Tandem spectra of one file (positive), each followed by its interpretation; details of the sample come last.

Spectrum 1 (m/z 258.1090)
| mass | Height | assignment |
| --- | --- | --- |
| 81.0448 | 6 | C4H5N2+ |
| 86.0965 | 4 | C5H12N+ |
| 93.0447 | 2 |  |
| 95.0605 | 77 | C5H7N2+ |
| 96.0637 | 3 |  |
| 104.1071 | 75 |  |
| 108.0557 | 3 |  |
| 109.0398 | 30 | C5H5N2O+ |
| 110.0714 | 5 | C5H8N3+ |
| 111.0554 | 4 |  |
| 116.0706 | 7 | C5H10NO2+ |
| 121.0397 | 3 |  |
| 123.1169 | 2 |  |
| 125.0000 | 7 |  |
| 134.0714 | 6 | C7H8N3+ |
| 136.0871 | 100 | C7H10N3+ |
| 137.0910 | 4 |  |
| 139.0503 | 3 |  |
| 140.0683 | 16 |  |
| 141.0659 | 69 | C6H9N2O2+ |
| 152.0820 | 10 | C7H10N3O+ |
| 153.0659 | 15 | C7H9N2O2+ |
| 164.0820 | 21 | C8H10N3O+ loss of C2H6O4 |
| 168.0768 | 8 | C7H10N3O2+ loss of C3H6O3 |
| 169.0610 | 5 | C7H9N2O3+ loss of C3H7NO2 |
| 178.0975 | 3 |  |
| 180.0769 | 15 | C8H10N3O2+ loss of C2H6O3 |
| 184.0735 | 5 |  |
| 194.0927 | 16 | C9H12N3O2+ loss of CH2O2 + H2O |
| 196.1082 | 57 | C9H14N3O2+ loss of CH2O3 |
| 197.1119 | 3 |  |
| 198.0876 | 11 | C8H12N3O3+ loss of C2H4O2 |
| 208.0717 | 8 | C9H10N3O3+ loss of CH6O2 |
| 212.1032 | 8 | C9H14N3O3+ loss of CH2O2 |
| 240.0981 | 30 | C10H14N3O4+ loss of H2O |
| 258.1090 | 55 | C10H16N3O5+ precursor |
What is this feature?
C10H16N3O5+; most likely C10H15N3O5 as [M+H]+. No structure assigned. Elutes at 17 s.

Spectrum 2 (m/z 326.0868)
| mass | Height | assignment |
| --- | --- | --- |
| 62.0603 | 7 | C2H8NO+ |
| 81.0700 | 2 |  |
| 84.0446 | 3 | C4H6NO+ |
| 85.0284 | 63 | C4H5O2+ |
| 86.0964 | 2 |  |
| 92.0495 | 25 | C6H6N+ |
| 97.0285 | 4 | C5H5O2+ |
| 102.0549 | 3 | C4H8NO2+ |
| 103.0391 | 3 | C4H7O3+ |
| 108.0444 | 18 | C6H6NO+ |
| 110.0600 | 2 |  |
| 127.0390 | 2 |  |
| 128.0709 | 2 |  |
| 130.0500 | 58 | C5H8NO3+ |
| 130.0863 | 9 | C6H12NO2+ |
| 131.0340 | 12 | C5H7O4+ |
| 131.0537 | 4 |  |
| 136.0394 | 11 | C7H6NO2+ |
| 138.0553 | 4 | C7H8NO2+ |
| 139.0733 | 3 |  |
| 150.0550 | 3 | C8H8NO2+ |
| 152.0706 | 29 | C8H10NO2+ |
| 154.0498 | 6 | C7H8NO3+ |
| 165.0659 | 3 |  |
| 171.0989 | 4 |  |
| 174.0761 | 11 | C7H12NO4+ |
| 178.0500 | 10 | C9H8NO3+ |
| 194.0451 | 4 | C9H8NO4+ |
| 196.0606 | 45 | C9H10NO4+ |
| 197.0642 | 3 |  |
| 210.9914 | 3 |  |
| 238.0710 | 20 | C11H12NO5+ loss of C3H4O3 |
| 276.9956 | 5 |  |
| 282.0972 | 5 | C13H16NO6+ loss of CO2 |
| 308.0763 | 7 | C14H14NO7+ loss of H2O |
| 326.0868 | 100 | C14H16NO8+ precursor |
Annotation?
Tentative composition C14H16NO8+. Elutes at 21 s.

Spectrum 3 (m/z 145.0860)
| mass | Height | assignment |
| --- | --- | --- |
| 55.0182 | 10 | C3H3O+ loss of C4H10O2 |
| 55.0546 | 12 | C4H7+ loss of C3H6O3 |
| 57.0338 | 26 | C3H5O+ loss of C4H8O2 |
| 62.0603 | 20 |  |
| 69.0336 | 13 | C4H5O+ loss of C3H8O2 |
| 70.0651 | 9 |  |
| 71.0493 | 94 | C4H7O+ loss of C3H6O2 |
| 72.0526 | 10 |  |
| 79.0542 | 14 | C6H7+ loss of CH6O3 |
| 80.0575 | 13 |  |
| 81.0335 | 15 | C5H5O+ loss of C2H8O2 |
| 81.0699 | 94 | C6H9+ loss of CH2O2 + H2O |
| 83.0493 | 10 | C5H7O+ loss of C2H6O2 |
| 84.0444 | 17 |  |
| 85.0285 | 33 | C4H5O2+ loss of C3H8O |
| 85.0649 | 24 | C5H9O+ loss of C2H4O2 |
| 86.0601 | 74 |  |
| 87.0441 | 13 | C4H7O2+ loss of C3H6O |
| 97.0649 | 18 | C6H9O+ loss of CH4O2 |
| 98.0603 | 36 |  |
| 98.0683 | 44 |  |
| 99.0441 | 100 | C5H7O2+ loss of C2H6O |
| 100.0476 | 9 |  |
| 100.0756 | 10 |  |
| 100.1121 | 12 |  |
| 102.0551 | 17 |  |
| 109.0649 | 48 | C7H9O+ loss of 2 H2O |
| 117.0698 | 12 |  |
| 118.0651 | 38 |  |
| 121.9660 | 9 |  |
| 122.0193 | 27 |  |
| 126.0549 | 10 |  |
| 126.0634 | 20 |  |
| 127.0390 | 35 |  |
| 127.0754 | 43 | C7H11O2+ loss of H2O |
| 128.0707 | 10 |  |
Best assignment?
C7H13O3+; most likely C7H12O3 as [M+H]+. No structure assigned. Elutes at 23 s.

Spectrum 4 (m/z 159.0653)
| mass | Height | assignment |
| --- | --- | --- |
| 55.0182 | 6 | C3H3O+ |
| 55.0546 | 2 | C4H7+ |
| 56.9651 | 7 |  |
| 67.0544 | 21 | C5H7+ loss of C2H4O4 |
| 71.0493 | 12 | C4H7O+ loss of C3H4O3 |
| 73.0285 | 15 |  |
| 81.0336 | 3 | C5H5O+ loss of C2H6O3 |
| 83.0492 | 31 | C5H7O+ loss of C2H4O3 |
| 85.0284 | 5 | C4H5O2+ loss of C3H6O2 |
| 93.0335 | 2 | C6H5O+ loss of CH6O3 |
| 95.0492 | 14 | C6H7O+ loss of CH2O2 + H2O |
| 97.0285 | 9 | C5H5O2+ loss of C2H6O2 |
| 97.9914 | 2 |  |
| 99.0441 | 11 | C5H7O2+ loss of C2H4O2 |
| 111.0441 | 100 | C6H7O2+ loss of CH4O2 |
| 112.0475 | 5 |  |
| 113.0597 | 39 | C6H9O2+ loss of CH2O2 |
| 115.0047 | 7 |  |
| 123.0441 | 21 | C7H7O2+ loss of 2 H2O |
| 124.0100 | 7 |  |
| 127.0390 | 2 |  |
| 137.0235 | 9 |  |
| 141.0547 | 24 | C7H9O3+ loss of H2O |
| 142.0323 | 2 |  |
| 159.0654 | 5 | C7H11O4+ precursor |
Which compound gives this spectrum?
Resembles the [M+H-H2O]+ spectrum of Quinic acid (O=C(O)C1(O)CC(O)C(O)C(O)C1, m/z 175.0601); the precursor differs by -O. Ion formula C7H11O4+. Treat the relationship as a lead only. Elutes at 27 s.

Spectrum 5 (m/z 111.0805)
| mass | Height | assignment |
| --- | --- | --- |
| 53.0390 | 8 | C4H5+ loss of C3H6O |
| 55.0182 | 14 | C3H3O+ loss of C4H8 |
| 55.0546 | 20 | C4H7+ loss of C3H4O |
| 62.9902 | 6 |  |
| 63.9979 | 3 |  |
| 65.0057 | 7 |  |
| 65.0388 | 6 | C5H5+ loss of C2H6O |
| 67.0544 | 14 | C5H7+ loss of C2H4O |
| 68.0496 | 14 |  |
| 69.0336 | 5 | C4H5O+ loss of C3H6 |
| 81.0699 | 11 | C6H9+ loss of CH2O |
| 83.0128 | 3 |  |
| 83.0491 | 20 | C5H7O+ loss of C2H4 |
| 83.0855 | 4 |  |
| 91.0543 | 43 |  |
| 92.0576 | 2 |  |
| 93.0336 | 2 |  |
| 93.0699 | 100 | C7H9+ loss of H2O |
| 94.0732 | 5 |  |
| 95.0491 | 16 | C6H7O+ loss of CH4 |
| 105.0448 | 3 |  |
| 111.0805 | 50 | C7H11O+ precursor |
Identity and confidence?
The ion is C7H11O+. Elutes at 29 s.

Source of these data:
Sample origin: Alternaria
MS platform: Q Exactive
Sample: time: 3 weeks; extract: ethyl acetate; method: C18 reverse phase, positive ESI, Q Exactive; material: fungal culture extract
Title: Chemical and Genetic Fungal Diversity
